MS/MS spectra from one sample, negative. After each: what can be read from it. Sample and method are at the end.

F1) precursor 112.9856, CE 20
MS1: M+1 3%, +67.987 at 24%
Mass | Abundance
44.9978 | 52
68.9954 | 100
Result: Likely formula C2HF3O2 ([M-H]-, ion C2F3O2-). Likely class: Carboxylic acids and derivatives. Estimated probability 0.96. tR 16 s.
Chance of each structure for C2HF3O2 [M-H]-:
- Trifluoroacetic acid, O=C(O)C(F)(F)F: 49%
- 2,2-difluoro-2-hydroxyacetyl fluoride, O=C(F)C(O)(F)F: 9%
- 3,3,4-trifluorodioxetane, FC1OOC1(F)F: 5%
- something else: 37%

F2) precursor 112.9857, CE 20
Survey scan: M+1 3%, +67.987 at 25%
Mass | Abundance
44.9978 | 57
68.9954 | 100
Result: Likely formula C2HF3O2 ([M-H]-, ion C2F3O2-). Likely class: Carboxylic acids and derivatives. Estimated probability 0.96. tR 21 s.
Chance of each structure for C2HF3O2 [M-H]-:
- Trifluoroacetic acid, O=C(O)C(F)(F)F: 49%
- 2,2-difluoro-2-hydroxyacetyl fluoride, O=C(F)C(O)(F)F: 10%
- 3,3,4-trifluorodioxetane, FC1OOC1(F)F: 6%
- something else: 35%

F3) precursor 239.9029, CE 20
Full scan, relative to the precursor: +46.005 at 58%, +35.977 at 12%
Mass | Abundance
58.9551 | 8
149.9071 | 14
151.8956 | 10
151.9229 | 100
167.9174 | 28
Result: Unassigned. tR 30 s.

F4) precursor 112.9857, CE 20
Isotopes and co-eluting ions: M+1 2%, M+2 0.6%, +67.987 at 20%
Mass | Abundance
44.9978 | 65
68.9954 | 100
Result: Likely formula C2HF3O2 ([M-H]-, ion C2F3O2-). Likely class: Carboxylic acids and derivatives. Estimated probability 0.98. tR 41 s.
Chance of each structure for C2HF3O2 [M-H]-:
- Trifluoroacetic acid, O=C(O)C(F)(F)F: 49%
- 2,2-difluoro-2-hydroxyacetyl fluoride, O=C(F)C(O)(F)F: 9%
- 3,3,4-trifluorodioxetane, FC1OOC1(F)F: 5%
- something else: 37%

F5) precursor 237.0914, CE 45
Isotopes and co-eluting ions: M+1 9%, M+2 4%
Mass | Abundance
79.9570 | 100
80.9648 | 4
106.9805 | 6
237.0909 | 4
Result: [M-H]- of C8H18N2O4S: 4-(2-Hydroxyethyl)-1-piperazineethanesulfonic acid, O=S(=O)(O)CCN1CCN(CCO)CC1. Likely class: Diazinanes. Estimated probability 0.94. tR 70 s.
Chance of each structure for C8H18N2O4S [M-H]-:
- 4-(2-Hydroxyethyl)-1-piperazineethanesulfonic acid, O=S(=O)(O)CCN1CCN(CCO)CC1: 94%
- something else: 6%

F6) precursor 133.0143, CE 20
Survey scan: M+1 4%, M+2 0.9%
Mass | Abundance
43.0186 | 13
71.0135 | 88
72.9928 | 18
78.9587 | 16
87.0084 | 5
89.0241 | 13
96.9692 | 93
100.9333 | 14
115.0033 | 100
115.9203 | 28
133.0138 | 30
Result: Assigned ions: 115.0033 C4H3O4-, 71.0135 C3H3O2-. Ion formula C4H5O5-; adduct and structure open. Estimated probability 1.00. tR 94 s.

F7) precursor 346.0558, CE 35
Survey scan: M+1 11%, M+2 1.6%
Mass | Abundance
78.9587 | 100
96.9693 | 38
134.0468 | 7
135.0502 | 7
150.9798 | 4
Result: [M-H]-, C10H14N5O7P, Nc1ncnc2c1ncn2C1OC(COP(=O)(O)O)C(O)C1O, adenosine 5'-monophosphate [level 2] Alternative with the same formula: 2'-Deoxyguanosine 5'-monophosphate (Nc1nc(=O)c2ncn(C3CC(O)C(COP(=O)(O)O)O3)c2[nH]1). Compound class: Nucleosides, nucleotides, and analogues / Purine nucleotides. tR 96 s.

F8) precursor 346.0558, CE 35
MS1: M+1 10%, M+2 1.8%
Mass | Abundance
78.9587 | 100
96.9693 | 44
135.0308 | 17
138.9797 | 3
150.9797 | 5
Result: Peaks explained: 150.9797 C3H4O5P-, 138.9797 C2H4O5P-, 96.9693 H2O4P-, 78.9587 O3P-. Neutral formula C10H14N5O7P ([M-H]-); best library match adenosine 5'-monophosphate, SMILES Nc1ncnc2c1ncn2C1OC(COP(=O)(O)O)C(O)C1O. The isomer 2'-Deoxyguanosine 5'-monophosphate (Nc1nc(=O)c2ncn(C3CC(O)C(COP(=O)(O)O)O3)c2[nH]1) fits about as well. Class: Nucleosides, nucleotides, and analogues > Purine nucleotides. tR 102 s.

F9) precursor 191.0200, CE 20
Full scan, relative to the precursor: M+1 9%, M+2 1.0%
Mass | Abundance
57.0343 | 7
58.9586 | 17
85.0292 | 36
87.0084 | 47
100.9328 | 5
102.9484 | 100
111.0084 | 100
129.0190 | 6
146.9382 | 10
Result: Fragments: 111.0084 C5H3O3-, 87.0084 C3H3O3-. [M-H]- of Citric acid (C6H8O7); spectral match. O=C(O)CC(O)(CC(=O)O)C(=O)O. Compound class: Organic acids and derivatives > Carboxylic acids and derivatives. tR 112 s.

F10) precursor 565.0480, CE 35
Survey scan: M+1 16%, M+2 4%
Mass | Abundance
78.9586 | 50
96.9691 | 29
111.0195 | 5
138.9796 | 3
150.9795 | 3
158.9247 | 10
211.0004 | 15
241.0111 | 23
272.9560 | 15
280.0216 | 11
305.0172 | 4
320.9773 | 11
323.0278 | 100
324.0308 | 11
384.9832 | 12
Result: [M-H]-, C15H24N2O17P2, O=c1nc(O)ccn1C1OC(COP(=O)(O)OP(=O)(O)OC2OC(CO)C(O)C(O)C2O)C(O)C1O, Uridine diphosphate glucose [level 2] Stereochemistry is not determined. (Nucleosides, nucleotides, and analogues / Pyrimidine nucleotides). tR 120 s.

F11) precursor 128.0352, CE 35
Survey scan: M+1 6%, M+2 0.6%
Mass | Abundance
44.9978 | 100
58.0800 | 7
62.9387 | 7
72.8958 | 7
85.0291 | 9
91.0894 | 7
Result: Fragment formulas: 85.0291 C4H5O2-, 44.9978 CHO2-. Ion formula C5H6NO3-; adduct and structure open. Estimated probability 0.98. tR 120 s.

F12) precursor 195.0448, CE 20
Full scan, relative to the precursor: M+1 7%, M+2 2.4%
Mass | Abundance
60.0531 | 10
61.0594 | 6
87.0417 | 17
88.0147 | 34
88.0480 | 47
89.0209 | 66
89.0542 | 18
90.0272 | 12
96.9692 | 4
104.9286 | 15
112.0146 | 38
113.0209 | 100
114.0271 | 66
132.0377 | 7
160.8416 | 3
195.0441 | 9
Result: Unknown. tR 124 s.

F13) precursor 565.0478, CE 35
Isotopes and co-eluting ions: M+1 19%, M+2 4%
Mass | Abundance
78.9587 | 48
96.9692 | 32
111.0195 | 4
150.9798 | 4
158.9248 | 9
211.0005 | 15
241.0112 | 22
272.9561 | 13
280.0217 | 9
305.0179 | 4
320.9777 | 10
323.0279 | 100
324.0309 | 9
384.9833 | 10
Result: Main product ions: 323.0279 C9H12N2O9P-, 241.0112 C6H10O8P-, 96.9692 H2O4P-, 78.9587 O3P-. Uridine diphosphate glucose, C15H24N2O17P2, [M-H]-, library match (level 2). SMILES OP(=O)(OCC1OC(n2ccc(O)nc2=O)C(O)C1O)OP(=O)(O)OC1OC(CO)C(O)C(O)C1O Regioisomers cannot be ruled out by MS2. Class: Nucleosides, nucleotides, and analogues > Pyrimidine nucleotides. tR 130 s.

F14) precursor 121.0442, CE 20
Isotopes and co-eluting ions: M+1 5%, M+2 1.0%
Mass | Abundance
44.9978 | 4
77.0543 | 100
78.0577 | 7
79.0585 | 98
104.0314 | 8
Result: Unknown. tR 134 s.

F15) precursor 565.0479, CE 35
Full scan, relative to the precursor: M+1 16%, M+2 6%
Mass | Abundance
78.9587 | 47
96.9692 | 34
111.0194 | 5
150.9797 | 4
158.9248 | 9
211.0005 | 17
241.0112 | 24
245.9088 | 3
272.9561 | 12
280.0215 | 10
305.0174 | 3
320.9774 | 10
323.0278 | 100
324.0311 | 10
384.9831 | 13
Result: Marker ions: 78.9587 metaphosphate. Neutral formula C15H24N2O17P2 ([M-H]-); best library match Uridine diphosphate glucose, SMILES O=c1nc(O)ccn1C1OC(COP(=O)(O)OP(=O)(O)OC2OC(CO)C(O)C(O)C2O)C(O)C1O. Isomers are not excluded. Belongs to Nucleosides, nucleotides, and analogues > Pyrimidine nucleotides. tR 135 s.

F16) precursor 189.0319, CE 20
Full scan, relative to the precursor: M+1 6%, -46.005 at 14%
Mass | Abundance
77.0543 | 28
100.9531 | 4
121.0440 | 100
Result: No confident match or formula. tR 136 s.

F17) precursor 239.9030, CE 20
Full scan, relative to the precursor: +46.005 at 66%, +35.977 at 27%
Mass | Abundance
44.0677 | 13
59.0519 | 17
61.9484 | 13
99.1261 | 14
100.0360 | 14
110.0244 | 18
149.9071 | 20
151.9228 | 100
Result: No confident match or formula. tR 144 s.

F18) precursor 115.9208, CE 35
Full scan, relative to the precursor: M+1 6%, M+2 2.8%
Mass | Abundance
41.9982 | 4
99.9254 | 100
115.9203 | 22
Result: Unassigned. tR 156 s.

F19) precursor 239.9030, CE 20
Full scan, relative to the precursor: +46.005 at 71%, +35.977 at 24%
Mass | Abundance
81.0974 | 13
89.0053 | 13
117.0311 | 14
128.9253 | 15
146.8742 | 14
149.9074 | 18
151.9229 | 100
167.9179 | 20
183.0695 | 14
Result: Unassigned. tR 223 s.

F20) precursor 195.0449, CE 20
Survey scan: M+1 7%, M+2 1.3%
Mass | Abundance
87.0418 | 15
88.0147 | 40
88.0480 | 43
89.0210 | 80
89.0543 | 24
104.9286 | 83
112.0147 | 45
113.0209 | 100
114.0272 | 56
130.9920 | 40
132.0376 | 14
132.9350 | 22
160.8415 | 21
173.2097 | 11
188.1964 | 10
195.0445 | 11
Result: No annotation. tR 238 s.

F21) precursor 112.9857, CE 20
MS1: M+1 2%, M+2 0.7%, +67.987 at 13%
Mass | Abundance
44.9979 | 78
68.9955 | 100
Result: Likely formula C2HF3O2 ([M-H]-, ion C2F3O2-). Likely class: Carboxylic acids and derivatives. Estimated probability 0.99. tR 247 s.
Chance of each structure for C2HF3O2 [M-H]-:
- Trifluoroacetic acid, O=C(O)C(F)(F)F: 41%
- 2,2-difluoro-2-hydroxyacetyl fluoride, O=C(F)C(O)(F)F: 16%
- 3,3,4-trifluorodioxetane, FC1OOC1(F)F: 4%
- something else: 39%

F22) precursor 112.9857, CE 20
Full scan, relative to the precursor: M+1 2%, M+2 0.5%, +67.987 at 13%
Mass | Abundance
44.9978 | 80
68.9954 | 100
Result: Likely formula C2HF3O2 ([M-H]-, ion C2F3O2-). Likely class: Carboxylic acids and derivatives. Estimated probability 0.99. tR 255 s.
Chance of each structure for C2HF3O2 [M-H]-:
- Trifluoroacetic acid, O=C(O)C(F)(F)F: 41%
- 2,2-difluoro-2-hydroxyacetyl fluoride, O=C(F)C(O)(F)F: 15%
- 3,3,4-trifluorodioxetane, FC1OOC1(F)F: 3%
- something else: 41%

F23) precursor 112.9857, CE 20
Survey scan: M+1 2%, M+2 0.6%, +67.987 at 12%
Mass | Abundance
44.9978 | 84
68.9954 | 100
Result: Likely formula C2HF3O2 ([M-H]-, ion C2F3O2-). Likely class: Carboxylic acids and derivatives. Estimated probability 0.99. tR 282 s.
Chance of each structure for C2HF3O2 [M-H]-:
- Trifluoroacetic acid, O=C(O)C(F)(F)F: 41%
- 2,2-difluoro-2-hydroxyacetyl fluoride, O=C(F)C(O)(F)F: 16%
- 3,3,4-trifluorodioxetane, FC1OOC1(F)F: 4%
- something else: 39%

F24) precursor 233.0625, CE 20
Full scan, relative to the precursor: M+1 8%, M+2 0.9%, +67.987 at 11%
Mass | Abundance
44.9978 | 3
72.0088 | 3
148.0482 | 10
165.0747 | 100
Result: Not annotated. tR 315 s.

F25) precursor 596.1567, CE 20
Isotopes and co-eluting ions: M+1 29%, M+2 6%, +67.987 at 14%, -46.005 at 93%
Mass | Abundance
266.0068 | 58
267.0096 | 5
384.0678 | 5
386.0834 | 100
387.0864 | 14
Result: Unknown. tR 316 s.

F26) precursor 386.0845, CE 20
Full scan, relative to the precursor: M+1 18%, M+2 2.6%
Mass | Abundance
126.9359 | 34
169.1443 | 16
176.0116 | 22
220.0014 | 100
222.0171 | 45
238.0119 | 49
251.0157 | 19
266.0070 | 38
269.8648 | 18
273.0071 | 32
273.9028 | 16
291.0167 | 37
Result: Unassigned. tR 317 s.

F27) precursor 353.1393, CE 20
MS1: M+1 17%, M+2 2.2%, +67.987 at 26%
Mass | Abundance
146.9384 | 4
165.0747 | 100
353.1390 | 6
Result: Unassigned. tR 318 s.

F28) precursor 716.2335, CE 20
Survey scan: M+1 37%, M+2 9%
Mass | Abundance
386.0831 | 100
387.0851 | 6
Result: Unassigned. tR 320 s.

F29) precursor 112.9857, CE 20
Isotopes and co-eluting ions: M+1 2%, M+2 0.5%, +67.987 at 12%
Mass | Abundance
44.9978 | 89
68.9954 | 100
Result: Likely formula C2HF3O2 ([M-H]-, ion C2F3O2-). Likely class: Carboxylic acids and derivatives. Estimated probability 0.98. tR 339 s.
Chance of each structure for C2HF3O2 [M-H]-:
- Trifluoroacetic acid, O=C(O)C(F)(F)F: 41%
- 2,2-difluoro-2-hydroxyacetyl fluoride, O=C(F)C(O)(F)F: 15%
- 3,3,4-trifluorodioxetane, FC1OOC1(F)F: 3%
- something else: 41%

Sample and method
Species: Homo sapiens
Mass spectrometer: Thermo Orbitrap Fusion Lumos Tribrid
Preparation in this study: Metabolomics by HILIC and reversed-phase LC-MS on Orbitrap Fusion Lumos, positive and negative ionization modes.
Treatment: rapamycin (mTOR inhibitor)
Material: CAR-T cells
Health: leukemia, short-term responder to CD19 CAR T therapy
Method: reversed-phase negative mode
Data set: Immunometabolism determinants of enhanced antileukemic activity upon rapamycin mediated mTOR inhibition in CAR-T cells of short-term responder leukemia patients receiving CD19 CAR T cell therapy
